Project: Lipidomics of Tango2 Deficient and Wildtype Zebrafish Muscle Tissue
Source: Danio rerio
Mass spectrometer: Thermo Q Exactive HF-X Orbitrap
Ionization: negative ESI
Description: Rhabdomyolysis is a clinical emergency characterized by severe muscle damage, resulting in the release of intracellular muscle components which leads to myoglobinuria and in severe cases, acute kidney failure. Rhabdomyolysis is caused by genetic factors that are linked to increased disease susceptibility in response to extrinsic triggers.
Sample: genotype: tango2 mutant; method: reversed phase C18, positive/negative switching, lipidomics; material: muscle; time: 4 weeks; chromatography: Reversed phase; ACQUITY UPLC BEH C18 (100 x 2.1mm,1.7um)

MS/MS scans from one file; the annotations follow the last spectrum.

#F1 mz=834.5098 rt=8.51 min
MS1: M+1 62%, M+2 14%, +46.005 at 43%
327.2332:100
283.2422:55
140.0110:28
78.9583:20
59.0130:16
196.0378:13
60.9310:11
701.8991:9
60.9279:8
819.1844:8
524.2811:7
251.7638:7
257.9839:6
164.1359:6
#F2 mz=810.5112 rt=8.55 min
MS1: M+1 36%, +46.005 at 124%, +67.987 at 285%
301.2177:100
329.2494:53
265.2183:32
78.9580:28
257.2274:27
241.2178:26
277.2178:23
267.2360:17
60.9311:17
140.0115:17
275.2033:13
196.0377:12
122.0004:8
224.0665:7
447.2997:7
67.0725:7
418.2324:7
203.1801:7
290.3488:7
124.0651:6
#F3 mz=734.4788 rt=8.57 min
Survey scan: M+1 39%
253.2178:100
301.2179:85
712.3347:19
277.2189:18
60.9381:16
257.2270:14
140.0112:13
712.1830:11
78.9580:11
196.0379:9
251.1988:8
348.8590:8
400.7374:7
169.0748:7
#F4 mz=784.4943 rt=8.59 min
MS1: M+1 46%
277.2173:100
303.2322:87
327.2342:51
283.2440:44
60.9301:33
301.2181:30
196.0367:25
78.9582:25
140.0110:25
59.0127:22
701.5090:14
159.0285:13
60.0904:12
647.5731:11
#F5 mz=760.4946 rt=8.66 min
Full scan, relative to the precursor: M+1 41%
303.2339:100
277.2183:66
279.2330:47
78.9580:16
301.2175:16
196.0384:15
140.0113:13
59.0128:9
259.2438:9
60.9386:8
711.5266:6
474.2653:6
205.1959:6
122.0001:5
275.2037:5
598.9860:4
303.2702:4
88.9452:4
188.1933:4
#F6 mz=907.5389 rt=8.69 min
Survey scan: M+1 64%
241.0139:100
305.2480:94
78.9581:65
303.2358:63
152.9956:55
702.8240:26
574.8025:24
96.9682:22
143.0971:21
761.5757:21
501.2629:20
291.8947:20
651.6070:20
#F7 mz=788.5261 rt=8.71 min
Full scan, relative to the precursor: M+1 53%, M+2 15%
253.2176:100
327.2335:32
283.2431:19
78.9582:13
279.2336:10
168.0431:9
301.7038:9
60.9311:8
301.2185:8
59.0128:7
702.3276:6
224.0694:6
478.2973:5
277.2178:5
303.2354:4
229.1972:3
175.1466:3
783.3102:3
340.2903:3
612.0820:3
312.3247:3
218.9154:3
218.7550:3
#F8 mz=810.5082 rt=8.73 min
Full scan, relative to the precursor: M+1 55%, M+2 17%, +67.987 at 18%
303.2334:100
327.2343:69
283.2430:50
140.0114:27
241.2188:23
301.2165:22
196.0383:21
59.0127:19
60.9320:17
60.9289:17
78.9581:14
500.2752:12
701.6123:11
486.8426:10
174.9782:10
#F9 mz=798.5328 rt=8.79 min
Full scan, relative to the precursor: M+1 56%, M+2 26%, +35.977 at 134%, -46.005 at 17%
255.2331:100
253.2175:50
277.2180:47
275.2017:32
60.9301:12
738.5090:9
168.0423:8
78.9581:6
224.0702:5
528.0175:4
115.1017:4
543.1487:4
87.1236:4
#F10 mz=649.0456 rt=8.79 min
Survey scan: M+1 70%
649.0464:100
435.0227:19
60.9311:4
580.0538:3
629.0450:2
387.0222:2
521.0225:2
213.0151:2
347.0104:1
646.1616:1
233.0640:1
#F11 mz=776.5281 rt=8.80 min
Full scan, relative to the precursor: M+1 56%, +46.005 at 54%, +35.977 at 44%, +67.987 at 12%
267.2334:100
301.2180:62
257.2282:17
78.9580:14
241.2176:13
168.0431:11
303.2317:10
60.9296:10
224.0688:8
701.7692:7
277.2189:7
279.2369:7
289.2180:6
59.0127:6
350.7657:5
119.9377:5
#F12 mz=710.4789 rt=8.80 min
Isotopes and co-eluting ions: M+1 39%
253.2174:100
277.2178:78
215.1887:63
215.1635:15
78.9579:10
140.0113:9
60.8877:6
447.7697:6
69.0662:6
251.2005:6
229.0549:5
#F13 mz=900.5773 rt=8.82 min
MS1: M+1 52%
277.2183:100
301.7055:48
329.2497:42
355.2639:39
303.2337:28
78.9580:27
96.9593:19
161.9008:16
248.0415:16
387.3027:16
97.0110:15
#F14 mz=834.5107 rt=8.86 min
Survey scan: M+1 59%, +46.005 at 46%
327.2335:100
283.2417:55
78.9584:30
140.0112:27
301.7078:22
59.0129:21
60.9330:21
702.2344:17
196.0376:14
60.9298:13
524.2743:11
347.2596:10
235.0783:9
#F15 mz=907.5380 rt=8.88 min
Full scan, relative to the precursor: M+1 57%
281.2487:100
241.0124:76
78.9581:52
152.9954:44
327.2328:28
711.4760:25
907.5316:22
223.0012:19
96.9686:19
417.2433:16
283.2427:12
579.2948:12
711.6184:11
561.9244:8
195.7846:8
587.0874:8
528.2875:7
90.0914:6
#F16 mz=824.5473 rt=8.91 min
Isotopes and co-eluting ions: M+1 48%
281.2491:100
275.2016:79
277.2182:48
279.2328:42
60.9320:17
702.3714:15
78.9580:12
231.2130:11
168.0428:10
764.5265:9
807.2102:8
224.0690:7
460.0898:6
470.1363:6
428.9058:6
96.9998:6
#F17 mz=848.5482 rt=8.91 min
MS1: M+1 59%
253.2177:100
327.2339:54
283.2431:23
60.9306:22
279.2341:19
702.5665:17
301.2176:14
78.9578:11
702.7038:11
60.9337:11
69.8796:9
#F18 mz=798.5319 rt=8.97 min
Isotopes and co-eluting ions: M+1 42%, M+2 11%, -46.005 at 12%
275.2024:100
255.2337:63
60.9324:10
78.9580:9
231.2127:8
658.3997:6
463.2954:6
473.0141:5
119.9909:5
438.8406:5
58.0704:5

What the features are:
F1 (834.5098): PE 22:6_22:6, C49H74NO8P, [M-H]-; phosphatidylethanolamine by its class-specific fragments. Double-bond positions are not determined.
Peaks:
196.0378: C9H8O5-•
F2 (810.5112): Lipid: PE 20:5_22:5 (C47H74NO8P, [M-H]-).
Peaks:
140.0115: C2H7NO4P-
196.0377: C9H8O5-•
241.2178: C15H29O2-
265.2183: C17H29O2-
275.2033: C18H27O2-
277.2178: C18H29O2-
301.2177: C20H29O2-
329.2494: C22H33O2-
F3 (734.4788): Fragments are those of a phosphatidylethanolamine. Mass fits PE 16:1_20:5, C41H70NO8P, as [M-H]-.
Peaks:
140.0112: C6H4O4-•
196.0379: C5H11NO5P-
253.2178: C16H29O2-
277.2189: C18H29O2-
301.2179: C20H29O2-
F4 (784.4943): Head-group and chain ions give phosphatidylethanolamine: PE 18:3_22:6, C45H72NO8P, [M-H]-. Double-bond positions are not determined.
Peaks:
283.2440: C21H31-
301.2181: C20H29O2-
327.2342: C22H31O2-
F5 (760.4946): Lipid: PE 18:3_20:4 (C43H72NO8P, [M-H]-).
Peaks:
140.0113: C6H4O4-•
196.0384: C5H11NO5P-
259.2438: C19H31-
275.2037: C18H27O2-
277.2183: C18H29O2-
303.2339: C20H31O2-
303.2702: C21H35O-
474.2653: C23H41NO7P-
F6 (907.5389): Head-group and chain ions give phosphatidylinositol: PI 20:3_20:4, C49H81O13P, [M-H]-.
Peaks:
152.9956: C3H6O5P-
501.2629: C25H42O8P-
F7 (788.5261): C45H75NO8P-; most likely C45H76NO8P as [M-H]-. No structure assigned. Class: Glycerophospholipids.
Peaks:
168.0431: C4H11NO4P-
224.0694: C7H15NO5P-
253.2176: C16H29O2-
277.2178: C18H29O2-
279.2336: C18H31O2-
301.2185: C20H29O2-
327.2335: C22H31O2-
Chance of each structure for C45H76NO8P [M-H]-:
CCC=CCC=CCC=CCC=CCC=CCC=CCCC(=O)OC(COC(=O)CCCCCCCC=CCCCCCC)COP(=O)(O)OCCN(C)C, p=25%
CCC=CCC=CCC=CCC=CCC=CCC=CCCC(=O)OCC(COP(=O)(O)OCCN(C)C)OC(=O)CCCCCCCC=CCCCCCC, p=20%
other, p=55%
F8 (810.5082): PE 20:4_22:6, C47H74NO8P, [M-H]-; phosphatidylethanolamine by its class-specific fragments.
Peaks:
140.0114: C2H7NO4P-
196.0383: C5H11NO5P-
241.2188: C15H29O2-
303.2334: C20H31O2-
327.2343: C22H31O2-
F9 (798.5328): Level 3: PC 34:4 | C42H76NO8P | [M+HCOO]-.
Peaks:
224.0702: C7H15NO5P-
253.2175: C16H29O2-
255.2331: C16H31O2-
277.2180: C18H29O2-
738.5090: C41H73NO8P- loss of C2H4O2
F10 (649.0456): No annotation.
F11 (776.5281): C44H75NO8P-; most likely C44H76NO8P as [M-H]-. No structure assigned. Class: Glycerophospholipids.
Peaks:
168.0431: C4H11NO4P-
241.2176: C15H29O2-
257.2282: C19H29-
267.2334: C17H31O2-
277.2189: C18H29O2-
289.2180: C19H29O2-
301.2180: C20H29O2-
Chance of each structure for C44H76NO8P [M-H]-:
CCC=CCC=CCC=CCC=CCC=CCCCC(=O)OC(COC(=O)CCCCCCCC=CCCCCCCC)COP(=O)(O)OCCN(C)C (in silico), p=13%
CCC=CCC=CCC=CCC=CCC=CCCCC(=O)OCC(COP(=O)(O)OCCN(C)C)OC(=O)CCCCCCCC=CCCCCCCC (in silico), p=3%
other, p=84%
F12 (710.4789): Level 3: PE 16:1_18:3 | C39H70NO8P | [M-H]-. Double-bond positions are not determined.
Peaks:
253.2174: C16H29O2-
277.2178: C18H29O2-
F13 (900.5773): C51H83NO10P-; most likely C50H82NO8P as [M+HCOO]-. No structure assigned. Class: Glycerophospholipids.
Peaks:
277.2183: C18H29O2-
303.2337: C20H31O2-
329.2497: C22H33O2-
355.2639: C17H40O5P-
F14 (834.5107): phosphatidylethanolamine; PE 22:6_22:6; C49H74NO8P; [M-H]-.
Peaks:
140.0112: C6H4O4-•
196.0376: C9H8O5-•
235.0783: C16H11O2-
327.2335: C22H31O2-
347.2596: C22H35O3-
F15 (907.5380): Lipid: PI 18:1_22:6 (C49H81O13P, [M-H]-). Double-bond positions are not determined.
Peaks:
241.0124: C6H10O8P-
327.2328: C15H36O5P-
417.2433: C21H38O6P-
579.2948: C27H48O11P-
907.5316: C49H80O13P- precursor
F16 (824.5473): PC 36:5, C44H78NO8P, [M+HCOO]-; phosphatidylcholine by its class-specific fragments. Sum composition; the individual chains are not resolved.
Peaks:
231.2130: C17H27-
277.2182: C18H29O2-
281.2491: C18H33O2-
764.5265: C43H75NO8P- loss of C2H4O2
F17 (848.5482): C47H79NO10P-; most likely C46H78NO8P as [M+HCOO]-. No structure assigned. Class: Glycerophospholipids.
Peaks:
253.2177: C16H29O2-
279.2341: C18H31O2-
301.2176: C20H29O2-
327.2339: C22H31O2-
F18 (798.5319): Unassigned.
